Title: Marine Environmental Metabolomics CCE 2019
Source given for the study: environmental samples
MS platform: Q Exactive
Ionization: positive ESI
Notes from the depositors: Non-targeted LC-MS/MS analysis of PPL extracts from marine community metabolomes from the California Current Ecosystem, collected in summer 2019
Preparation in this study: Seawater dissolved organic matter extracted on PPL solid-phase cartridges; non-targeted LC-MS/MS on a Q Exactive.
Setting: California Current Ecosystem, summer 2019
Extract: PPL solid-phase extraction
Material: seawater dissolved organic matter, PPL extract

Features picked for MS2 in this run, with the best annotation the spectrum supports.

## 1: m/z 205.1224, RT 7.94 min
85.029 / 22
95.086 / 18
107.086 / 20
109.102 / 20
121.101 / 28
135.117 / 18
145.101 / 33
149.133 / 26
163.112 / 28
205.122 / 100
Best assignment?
Ion formula C13H17O2+; adduct and structure open.
Annotated peaks: m/z 85.029 C4H5O2+; m/z 95.086 C7H11+; m/z 107.086 C8H11+; m/z 109.102 C8H13+; m/z 135.117 C10H15+; m/z 149.133 C11H17+; m/z 163.112 C11H15O+; m/z 205.122 precursor

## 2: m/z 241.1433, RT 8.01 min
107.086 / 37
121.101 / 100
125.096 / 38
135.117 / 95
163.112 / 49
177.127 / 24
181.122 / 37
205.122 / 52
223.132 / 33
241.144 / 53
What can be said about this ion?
C13H21O4+; most likely C13H20O4 as [M+H]+. No structure assigned.
Annotated peaks: m/z 107.086 C8H11+; m/z 125.096 C8H13O+; m/z 135.117 C10H15+; m/z 163.112 C11H15O+; m/z 177.127 C12H17O+; m/z 181.122 C11H17O2+; m/z 205.122 C13H17O2+; m/z 241.144 precursor

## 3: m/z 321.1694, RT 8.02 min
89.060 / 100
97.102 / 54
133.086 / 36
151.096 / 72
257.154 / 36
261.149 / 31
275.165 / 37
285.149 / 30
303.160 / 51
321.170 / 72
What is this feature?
C18H25O5+; most likely C18H24O5 as [M+H]+. No structure assigned.
Annotated peaks: m/z 97.102 C7H13+; m/z 151.096 C6H15O4+; m/z 257.154 C17H21O2+; m/z 261.149 C16H21O3+; m/z 275.165 C17H23O3+; m/z 285.149 C18H21O3+; m/z 303.160 C18H23O4+; m/z 321.170 precursor

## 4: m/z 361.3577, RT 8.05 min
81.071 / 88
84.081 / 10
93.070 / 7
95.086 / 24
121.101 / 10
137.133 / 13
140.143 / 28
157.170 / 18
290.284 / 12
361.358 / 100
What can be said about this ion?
C24H45N2+; most likely C24H44N2 as [M+H]+. No structure assigned.
Annotated peaks: m/z 81.071 C6H9+; m/z 84.081 C5H10N+; m/z 93.070 C7H9+; m/z 95.086 C7H11+; m/z 137.133 C10H17+; m/z 140.143 C9H18N+; m/z 157.170 C9H21N2+; m/z 290.284 C20H36N+; m/z 361.358 precursor
Structure candidates for C24H44N2 [M+H]+, most likely first: CC(C)=CCCC(C)=CCCC(C)=CCN(CC=C(C)C)CCCCN (in silico) (21%); none of these (79%)

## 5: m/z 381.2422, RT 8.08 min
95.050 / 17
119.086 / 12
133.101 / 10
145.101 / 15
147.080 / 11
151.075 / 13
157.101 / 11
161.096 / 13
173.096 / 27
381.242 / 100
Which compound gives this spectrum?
Ion formula C25H33O3+; adduct and structure open.
Annotated peaks: m/z 95.050 C6H7O+; m/z 119.086 C9H11+; m/z 147.080 C10H11O+; m/z 151.075 C9H11O2+; m/z 157.101 C12H13+; m/z 161.096 C11H13O+; m/z 173.096 C12H13O+; m/z 381.242 precursor

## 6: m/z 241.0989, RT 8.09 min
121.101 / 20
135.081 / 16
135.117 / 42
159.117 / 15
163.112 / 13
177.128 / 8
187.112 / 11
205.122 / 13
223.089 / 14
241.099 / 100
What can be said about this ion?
Ion formula C13H18ClO2+; adduct and structure open.
Annotated peaks: m/z 135.081 C9H11O+; m/z 135.117 C10H15+; m/z 159.117 C12H15+; m/z 163.112 C11H15O+; m/z 177.128 C12H17O+; m/z 187.112 C13H15O+; m/z 205.122 C13H17O2+; m/z 223.089 C13H16ClO+; m/z 241.099 precursor

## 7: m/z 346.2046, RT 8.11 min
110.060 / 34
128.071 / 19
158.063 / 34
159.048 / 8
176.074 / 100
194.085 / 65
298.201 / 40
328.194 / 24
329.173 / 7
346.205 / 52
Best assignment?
Tentative composition C17H32NO4S+.
Annotated peaks: m/z 110.060 C6H8NO+; m/z 128.071 C6H10NO2+; m/z 158.063 C7H12NOS+; m/z 159.048 C7H11O2S+; m/z 176.074 C7H14NO2S+; m/z 194.085 C7H16NO3S+; m/z 298.201 C16H28NO4+; m/z 328.194 C17H30NO3S+; m/z 346.205 precursor

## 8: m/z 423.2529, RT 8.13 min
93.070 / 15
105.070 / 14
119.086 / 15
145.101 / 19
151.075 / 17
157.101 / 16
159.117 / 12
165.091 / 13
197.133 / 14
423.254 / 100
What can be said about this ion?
Ion formula C27H35O4+; adduct and structure open.
Annotated peaks: m/z 93.070 C7H9+; m/z 105.070 C8H9+; m/z 119.086 C9H11+; m/z 151.075 C9H11O2+; m/z 157.101 C12H13+; m/z 159.117 C12H15+; m/z 165.091 C10H13O2+; m/z 197.133 C15H17+; m/z 423.254 precursor

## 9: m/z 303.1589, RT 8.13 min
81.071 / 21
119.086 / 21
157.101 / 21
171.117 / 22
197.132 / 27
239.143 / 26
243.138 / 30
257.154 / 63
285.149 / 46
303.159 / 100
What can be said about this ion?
Ion formula C18H23O4+; adduct and structure open.
Annotated peaks: m/z 81.071 C6H9+; m/z 119.086 C9H11+; m/z 157.101 C12H13+; m/z 171.117 C13H15+; m/z 197.132 C15H17+; m/z 257.154 C17H21O2+; m/z 285.149 C18H21O3+; m/z 303.159 precursor

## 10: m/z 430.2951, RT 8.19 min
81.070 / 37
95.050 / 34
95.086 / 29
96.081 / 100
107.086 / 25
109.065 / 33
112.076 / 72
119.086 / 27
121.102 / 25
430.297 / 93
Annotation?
Ion formula C26H40NO4+; adduct and structure open.
Annotated peaks: m/z 81.070 C6H9+; m/z 95.050 C6H7O+; m/z 95.086 C7H11+; m/z 96.081 C6H10N+; m/z 107.086 C8H11+; m/z 109.065 C7H9O+; m/z 112.076 C6H10NO+; m/z 119.086 C9H11+; m/z 430.297 precursor

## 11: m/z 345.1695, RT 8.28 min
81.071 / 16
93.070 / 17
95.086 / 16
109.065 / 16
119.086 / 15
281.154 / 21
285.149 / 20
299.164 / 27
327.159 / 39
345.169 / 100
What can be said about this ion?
Ion formula C20H25O5+; adduct and structure open.
Annotated peaks: m/z 81.071 C6H9+; m/z 93.070 C7H9+; m/z 95.086 C7H11+; m/z 109.065 C7H9O+; m/z 119.086 C9H11+; m/z 281.154 C19H21O2+; m/z 285.149 C18H21O3+; m/z 299.164 C19H23O3+; m/z 327.159 C20H23O4+; m/z 345.169 precursor

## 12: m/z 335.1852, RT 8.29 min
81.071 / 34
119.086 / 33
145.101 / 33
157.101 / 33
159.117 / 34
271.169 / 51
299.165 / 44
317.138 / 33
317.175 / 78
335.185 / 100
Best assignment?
Ion formula C19H27O5+; adduct and structure open.
Annotated peaks: m/z 81.071 C6H9+; m/z 119.086 C9H11+; m/z 157.101 C12H13+; m/z 159.117 C12H15+; m/z 271.169 C18H23O2+; m/z 299.165 C19H23O3+; m/z 317.175 C19H25O4+; m/z 335.185 precursor

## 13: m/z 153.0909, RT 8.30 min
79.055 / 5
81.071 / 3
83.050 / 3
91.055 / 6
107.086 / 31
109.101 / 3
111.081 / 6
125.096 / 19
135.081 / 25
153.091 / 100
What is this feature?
Ion formula C9H13O2+; adduct and structure open.
Annotated peaks: m/z 79.055 C6H7+; m/z 81.071 C6H9+; m/z 83.050 C5H7O+; m/z 91.055 C7H7+; m/z 107.086 C8H11+; m/z 109.101 C8H13+; m/z 111.081 C7H11O+; m/z 125.096 C8H13O+; m/z 135.081 C9H11O+; m/z 153.091 precursor

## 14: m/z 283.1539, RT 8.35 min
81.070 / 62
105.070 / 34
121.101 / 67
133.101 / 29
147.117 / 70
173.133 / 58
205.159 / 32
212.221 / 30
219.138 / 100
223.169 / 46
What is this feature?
C15H23O5+; most likely C15H22O5 as [M+H]+. No structure assigned.
Annotated peaks: m/z 81.070 C6H9+; m/z 105.070 C8H9+; m/z 147.117 C11H15+; m/z 173.133 C13H17+; m/z 205.159 C14H21O+; m/z 219.138 C14H19O2+

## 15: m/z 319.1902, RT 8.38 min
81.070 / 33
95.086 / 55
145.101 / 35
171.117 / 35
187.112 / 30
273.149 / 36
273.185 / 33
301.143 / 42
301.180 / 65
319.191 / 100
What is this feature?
Ion formula C19H27O4+; adduct and structure open.
Annotated peaks: m/z 81.070 C6H9+; m/z 95.086 C7H11+; m/z 171.117 C13H15+; m/z 187.112 C13H15O+; m/z 273.149 C17H21O3+; m/z 273.185 C18H25O2+; m/z 301.180 C19H25O3+; m/z 319.191 precursor

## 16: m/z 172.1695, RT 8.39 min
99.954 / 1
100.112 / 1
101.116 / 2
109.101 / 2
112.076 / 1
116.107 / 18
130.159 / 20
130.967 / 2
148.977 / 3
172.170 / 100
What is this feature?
C10H22NO+; most likely C10H21NO as [M+H]+. No structure assigned.
Annotated peaks: m/z 100.112 C6H14N+; m/z 109.101 C8H13+; m/z 116.107 C6H14NO+; m/z 130.159 C8H20N+; m/z 172.170 precursor
Structure candidates for C10H21NO [M+H]+, most likely first: N,N-Dibutylacetamide, CCCCN(CCCC)C(C)=O (17%); none of these (83%)

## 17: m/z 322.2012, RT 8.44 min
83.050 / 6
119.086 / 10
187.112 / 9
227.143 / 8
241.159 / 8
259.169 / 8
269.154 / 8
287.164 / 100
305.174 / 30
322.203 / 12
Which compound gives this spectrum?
C18H28NO4+; most likely C18H24O4 as [M+NH4]+. No structure assigned.
Annotated peaks: m/z 83.050 C5H7O+; m/z 119.086 C9H11+; m/z 187.112 C13H15O+; m/z 227.143 C16H19O+; m/z 241.159 C17H21O+; m/z 269.154 C18H21O2+; m/z 287.164 C18H23O3+; m/z 322.203 precursor
Structure candidates for C18H24O4 [M+NH4]+, most likely first: CC1=CC(=O)C(C)(CCC(=O)O)C2C3CC4CC12CC4(C)O3 (14%); CC(C=CC1(O)C(C)=C(C2CC2)C(=O)CC1(C)C)=CC(=O)O (13%); C=CCC1=C(C)C(O)(C=CC(C)=CC(=O)O)C(C)(C)CC1=O (6%); CC12CCC34CC3(CC(=O)O)C(=O)CCC4C1(C)CCC2=O (6%); none of these (61%)

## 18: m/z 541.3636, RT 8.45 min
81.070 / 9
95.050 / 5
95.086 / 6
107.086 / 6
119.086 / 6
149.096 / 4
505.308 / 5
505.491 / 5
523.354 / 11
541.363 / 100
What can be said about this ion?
Tentative composition C32H49N2O5+.
Annotated peaks: m/z 81.070 C6H9+; m/z 95.050 C6H7O+; m/z 95.086 C7H11+; m/z 107.086 C8H11+; m/z 119.086 C9H11+; m/z 149.096 C10H13O+; m/z 523.354 C32H47N2O4+; m/z 541.363 precursor

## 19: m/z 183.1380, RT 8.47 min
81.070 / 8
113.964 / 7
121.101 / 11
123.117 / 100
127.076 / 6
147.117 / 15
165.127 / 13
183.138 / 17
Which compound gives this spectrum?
Ion formula C11H19O2+; adduct and structure open.
Annotated peaks: m/z 81.070 C6H9+; m/z 123.117 C9H15+; m/z 127.076 C7H11O2+; m/z 147.117 C11H15+; m/z 165.127 C11H17O+; m/z 183.138 precursor

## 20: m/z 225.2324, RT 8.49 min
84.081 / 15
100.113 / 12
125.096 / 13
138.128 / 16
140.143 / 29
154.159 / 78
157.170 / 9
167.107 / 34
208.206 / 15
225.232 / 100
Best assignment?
C14H29N2+; most likely C14H28N2 as [M+H]+. No structure assigned.
Annotated peaks: m/z 84.081 C5H10N+; m/z 100.113 C6H14N+; m/z 138.128 C9H16N+; m/z 140.143 C9H18N+; m/z 154.159 C10H20N+; m/z 157.170 C9H21N2+; m/z 208.206 C14H26N+; m/z 225.232 precursor

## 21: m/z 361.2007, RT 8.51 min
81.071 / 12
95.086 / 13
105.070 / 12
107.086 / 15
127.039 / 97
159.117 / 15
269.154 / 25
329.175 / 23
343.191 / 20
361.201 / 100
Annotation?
C21H29O5+; most likely C21H28O5 as [M+H]+. No structure assigned.
Annotated peaks: m/z 81.071 C6H9+; m/z 95.086 C7H11+; m/z 105.070 C8H9+; m/z 107.086 C8H11+; m/z 127.039 C6H7O3+; m/z 159.117 C12H15+; m/z 269.154 C18H21O2+; m/z 329.175 C20H25O4+; m/z 343.191 C21H27O4+; m/z 361.201 precursor

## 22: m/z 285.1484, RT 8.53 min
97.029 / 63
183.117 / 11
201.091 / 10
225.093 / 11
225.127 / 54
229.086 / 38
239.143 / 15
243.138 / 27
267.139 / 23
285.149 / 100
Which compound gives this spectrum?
Ion formula C18H21O3+; adduct and structure open.
Annotated peaks: m/z 97.029 C5H5O2+; m/z 183.117 C14H15+; m/z 201.091 C13H13O2+; m/z 225.127 C16H17O+; m/z 229.086 C14H13O3+; m/z 239.143 C17H19O+; m/z 243.138 C16H19O2+; m/z 267.139 C18H19O2+; m/z 285.149 precursor

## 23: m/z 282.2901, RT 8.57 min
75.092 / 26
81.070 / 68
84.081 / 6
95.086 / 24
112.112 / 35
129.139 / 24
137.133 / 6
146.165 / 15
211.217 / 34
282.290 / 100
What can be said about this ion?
C17H36N3+; most likely C17H35N3 as [M+H]+. No structure assigned.
Annotated peaks: m/z 75.092 C3H11N2+; m/z 81.070 C6H9+; m/z 84.081 C5H10N+; m/z 95.086 C7H11+; m/z 112.112 C7H14N+; m/z 129.139 C7H17N2+; m/z 137.133 C10H17+; m/z 146.165 C7H20N3+; m/z 211.217 C13H27N2+; m/z 282.290 precursor
Structure candidates for C17H35N3 [M+H]+, most likely first: CC(C)=CCCC(C)=CCNCCCNCCCCN (in silico) (8%); CC(C)=CCCC(C)=CCNCCCCNCCCN (in silico) (6%); none of these (86%)

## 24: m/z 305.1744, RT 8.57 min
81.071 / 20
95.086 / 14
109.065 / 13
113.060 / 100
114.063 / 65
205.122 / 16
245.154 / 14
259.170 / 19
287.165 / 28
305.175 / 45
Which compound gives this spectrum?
Ion formula C18H25O4+; adduct and structure open.
Annotated peaks: m/z 81.071 C6H9+; m/z 95.086 C7H11+; m/z 109.065 C7H9O+; m/z 113.060 C6H9O2+; m/z 205.122 C13H17O2+; m/z 245.154 C16H21O2+; m/z 259.170 C17H23O2+; m/z 287.165 C18H23O3+; m/z 305.175 precursor

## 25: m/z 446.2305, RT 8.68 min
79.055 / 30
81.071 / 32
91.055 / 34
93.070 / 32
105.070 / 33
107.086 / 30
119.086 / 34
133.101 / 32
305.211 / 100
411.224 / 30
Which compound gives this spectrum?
Lipid: LPE 16:4 (C21H36NO7P, [M+H]+).
Annotated peaks: m/z 79.055 C6H7+; m/z 81.071 C6H9+; m/z 91.055 C7H7+; m/z 93.070 C7H9+; m/z 105.070 C8H9+; m/z 107.086 C8H11+; m/z 119.086 C9H11+; m/z 305.211 C19H29O3+

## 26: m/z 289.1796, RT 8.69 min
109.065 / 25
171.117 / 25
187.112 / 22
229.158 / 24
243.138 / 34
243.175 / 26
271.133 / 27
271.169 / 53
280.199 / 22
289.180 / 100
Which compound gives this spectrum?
Ion formula C18H25O3+; adduct and structure open.
Annotated peaks: m/z 109.065 C7H9O+; m/z 171.117 C13H15+; m/z 187.112 C13H15O+; m/z 243.175 C17H23O+; m/z 271.169 C18H23O2+; m/z 289.180 precursor

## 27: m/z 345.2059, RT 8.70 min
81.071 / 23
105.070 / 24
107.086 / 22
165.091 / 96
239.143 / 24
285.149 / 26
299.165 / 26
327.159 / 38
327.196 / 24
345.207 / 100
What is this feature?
Ion formula C21H29O4+; adduct and structure open.
Annotated peaks: m/z 81.071 C6H9+; m/z 105.070 C8H9+; m/z 107.086 C8H11+; m/z 165.091 C10H13O2+; m/z 285.149 C18H21O3+; m/z 299.165 C19H23O3+; m/z 327.196 C21H27O3+; m/z 345.207 precursor

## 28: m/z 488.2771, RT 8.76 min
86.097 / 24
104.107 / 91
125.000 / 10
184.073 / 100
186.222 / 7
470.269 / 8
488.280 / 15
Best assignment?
Level 3: LPC 16:4 | C24H42NO7P | [M+H]+.
Annotated peaks: m/z 86.097 C5H12N+; m/z 104.107 C5H14NO+; m/z 125.000 C2H6O4P+; m/z 184.073 C5H15NO4P+; m/z 186.222 C12H28N+; m/z 470.269 C24H41NO6P+; m/z 488.280 precursor

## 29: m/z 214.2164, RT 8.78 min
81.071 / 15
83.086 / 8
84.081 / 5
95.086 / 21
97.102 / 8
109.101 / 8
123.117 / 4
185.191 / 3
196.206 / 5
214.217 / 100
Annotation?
C13H28NO+; most likely C13H27NO as [M+H]+. No structure assigned.
Annotated peaks: m/z 81.071 C6H9+; m/z 83.086 C6H11+; m/z 84.081 C5H10N+; m/z 95.086 C7H11+; m/z 97.102 C7H13+; m/z 109.101 C8H13+; m/z 185.191 C12H25O+; m/z 196.206 C13H26N+; m/z 214.217 precursor
Structure candidates for C13H27NO [M+H]+, most likely first: 2-aminotridec-4-en-1-ol, CCCCCCCCC=CCC(N)CO (23%); 13-aminotridecan-2-one, CC(=O)CCCCCCCCCCCN (13%); 11-(oxiran-2-yl)undecan-1-amine, NCCCCCCCCCCCC1CO1 (8%); none of these (56%)

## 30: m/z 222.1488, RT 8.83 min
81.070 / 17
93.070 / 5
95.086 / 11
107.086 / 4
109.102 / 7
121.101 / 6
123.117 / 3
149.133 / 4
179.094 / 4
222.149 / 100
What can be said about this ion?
Ion formula C13H20NO2+; adduct and structure open.
Annotated peaks: m/z 81.070 C6H9+; m/z 93.070 C7H9+; m/z 95.086 C7H11+; m/z 107.086 C8H11+; m/z 109.102 C8H13+; m/z 123.117 C9H15+; m/z 149.133 C11H17+; m/z 179.094 C10H13NO2+•; m/z 222.149 precursor

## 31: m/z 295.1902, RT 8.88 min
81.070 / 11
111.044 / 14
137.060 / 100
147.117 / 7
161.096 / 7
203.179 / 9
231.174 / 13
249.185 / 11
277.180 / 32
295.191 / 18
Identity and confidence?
C17H27O4+; most likely C17H26O4 as [M+H]+. No structure assigned.
Annotated peaks: m/z 81.070 C6H9+; m/z 111.044 C6H7O2+; m/z 137.060 C8H9O2+; m/z 147.117 C11H15+; m/z 161.096 C11H13O+; m/z 203.179 C15H23+; m/z 231.174 C16H23O+; m/z 249.185 C16H25O2+; m/z 277.180 C17H25O3+; m/z 295.191 precursor

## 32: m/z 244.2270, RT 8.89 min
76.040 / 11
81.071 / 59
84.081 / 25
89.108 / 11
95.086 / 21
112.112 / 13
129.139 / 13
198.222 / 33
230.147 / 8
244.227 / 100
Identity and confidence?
Ion formula C14H30NO2+; adduct and structure open.
Annotated peaks: m/z 76.040 C2H6NO2+; m/z 81.071 C6H9+; m/z 84.081 C5H10N+; m/z 95.086 C7H11+; m/z 112.112 C7H14N+; m/z 198.222 C13H28N+; m/z 244.227 precursor

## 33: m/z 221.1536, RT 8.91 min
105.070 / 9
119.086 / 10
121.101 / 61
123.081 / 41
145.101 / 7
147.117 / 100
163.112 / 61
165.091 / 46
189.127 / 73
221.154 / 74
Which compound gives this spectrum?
Ion formula C14H21O2+; adduct and structure open.
Annotated peaks: m/z 105.070 C8H9+; m/z 119.086 C9H11+; m/z 123.081 C8H11O+; m/z 147.117 C11H15+; m/z 163.112 C11H15O+; m/z 165.091 C10H13O2+; m/z 189.127 C13H17O+; m/z 221.154 precursor

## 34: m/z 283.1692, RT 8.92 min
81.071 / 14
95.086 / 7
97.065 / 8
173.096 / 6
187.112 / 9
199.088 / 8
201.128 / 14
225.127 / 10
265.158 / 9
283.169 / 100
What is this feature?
Ion formula C19H23O2+; adduct and structure open.
Annotated peaks: m/z 81.071 C6H9+; m/z 95.086 C7H11+; m/z 97.065 C6H9O+; m/z 173.096 C12H13O+; m/z 187.112 C13H15O+; m/z 201.128 C14H17O+; m/z 225.127 C16H17O+; m/z 283.169 precursor

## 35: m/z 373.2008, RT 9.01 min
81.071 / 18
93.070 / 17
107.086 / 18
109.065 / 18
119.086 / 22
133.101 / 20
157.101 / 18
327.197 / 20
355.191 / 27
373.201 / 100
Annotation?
Ion formula C22H29O5+; adduct and structure open.
Annotated peaks: m/z 81.071 C6H9+; m/z 93.070 C7H9+; m/z 107.086 C8H11+; m/z 109.065 C7H9O+; m/z 119.086 C9H11+; m/z 157.101 C12H13+; m/z 327.197 C21H27O3+; m/z 355.191 C22H27O4+; m/z 373.201 precursor

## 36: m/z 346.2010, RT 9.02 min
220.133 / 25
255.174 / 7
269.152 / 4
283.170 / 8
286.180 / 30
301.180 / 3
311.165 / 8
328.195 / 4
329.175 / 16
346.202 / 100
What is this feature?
Ion formula C20H28NO4+; adduct and structure open.
Annotated peaks: m/z 220.133 C13H18NO2+; m/z 283.170 C19H23O2+; m/z 286.180 C18H24NO2+; m/z 311.165 C20H23O3+; m/z 329.175 C20H25O4+; m/z 346.202 precursor

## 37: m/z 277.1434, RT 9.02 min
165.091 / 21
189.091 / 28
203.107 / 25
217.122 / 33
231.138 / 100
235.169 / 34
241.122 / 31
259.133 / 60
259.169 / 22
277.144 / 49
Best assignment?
Ion formula C16H21O4+; adduct and structure open.
Annotated peaks: m/z 165.091 C10H13O2+; m/z 189.091 C12H13O2+; m/z 203.107 C13H15O2+; m/z 217.122 C14H17O2+; m/z 231.138 C15H19O2+; m/z 241.122 C16H17O2+; m/z 259.133 C16H19O3+; m/z 277.144 precursor

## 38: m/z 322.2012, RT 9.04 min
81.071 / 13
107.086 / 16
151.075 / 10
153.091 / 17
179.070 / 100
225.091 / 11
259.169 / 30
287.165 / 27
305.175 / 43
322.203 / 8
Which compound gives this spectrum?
C18H28NO4+; most likely C18H24O4 as [M+NH4]+. No structure assigned.
Annotated peaks: m/z 81.071 C6H9+; m/z 107.086 C8H11+; m/z 151.075 C9H11O2+; m/z 153.091 C9H13O2+; m/z 179.070 C10H11O3+; m/z 259.169 C17H23O2+; m/z 287.165 C18H23O3+; m/z 322.203 precursor
